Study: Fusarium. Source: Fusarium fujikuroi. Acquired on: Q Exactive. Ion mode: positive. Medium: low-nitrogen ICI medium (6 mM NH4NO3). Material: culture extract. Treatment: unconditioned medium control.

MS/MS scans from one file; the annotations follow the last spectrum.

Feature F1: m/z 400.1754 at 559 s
157.1013, int 251 [C12H13+]
185.0967, int 481 [C13H13O+]
185.1329, int 235 [C14H17+]
213.1276, int 808 [C15H17O+]
215.1432, int 389 [C15H19O+]
225.1275, int 274 [C16H17O+]
237.1276, int 310 [C17H17O+]
241.1226, int 999 [C16H17O2+]
242.1268, int 272
253.1228, int 232 [C17H17O2+]
265.1217, int 328
318.1496, int 275 [C21H20NO2+ (CH6O4 lost)]
320.1664, int 427 [C21H22NO2+ (CH4O4 lost)]
336.1599, int 242 [C21H22NO3+ (CH2O2 + H2O lost)]
338.1762, int 310 [C21H24NO3+ (CH2O3 lost)]
364.1558, int 297 [C22H22NO4+ (2 H2O lost)]
382.1646, int 344 [C22H24NO5+ (H2O lost)]
400.1744, int 381 [C22H26NO6+ (precursor)]
Feature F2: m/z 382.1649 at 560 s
185.1330, int 650 [C14H17+]
211.1121, int 322 [C15H15O+]
213.1278, int 700 [C15H17O+]
237.1275, int 268 [C17H17O+]
239.1067, int 999 [C16H15O2+]
253.1238, int 223 [C17H17O2+]
263.1070, int 260 [C18H15O2+]
265.1227, int 429 [C18H17O2+]
278.1545, int 297 [C19H20NO+]
281.1175, int 270 [C18H17O3+]
288.1385, int 421 [C20H18NO+ (C2H6O4 lost)]
306.1496, int 886 [C20H20NO2+ (C2H4O3 lost)]
320.1653, int 281 [C21H22NO2+ (CH2O3 lost)]
324.1600, int 260 [C20H22NO3+ (C2H2O2 lost)]
334.1440, int 546 [C21H20NO3+ (CH4O2 lost)]
336.1598, int 265 [C21H22NO3+ (CH2O2 lost)]
364.1541, int 244 [C22H22NO4+ (H2O lost)]
382.1639, int 375 [C22H24NO5+ (precursor)]
Feature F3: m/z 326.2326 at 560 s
69.0708, int 28
86.0972, int 999 [C5H12N+]
87.1004, int 58
93.0706, int 26
128.1075, int 544 [C7H14NO+]
129.1109, int 42
132.1023, int 609 [C6H14NO2+]
133.1063, int 40
135.1171, int 31
149.1326, int 61 [C11H17+]
151.1118, int 137 [C10H15O+]
153.1274, int 364 [C10H17O+]
154.1307, int 46
156.1020, int 72 [C8H14NO2+]
177.1275, int 30
262.2164, int 36
280.2271, int 194 [C17H30NO2+ (CH2O2 lost)]
281.2304, int 42

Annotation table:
F1 (400.1754): Ion C22H26NO6+, likely [M+H]+ of C22H25NO6; structure open. Confidence 0.83.
F2 (382.1649): Ion formula C22H24NO5+; adduct and structure open. Possibly an in-source product of F1.
F3 (326.2326): Ion formula C18H32NO4+; adduct and structure open.
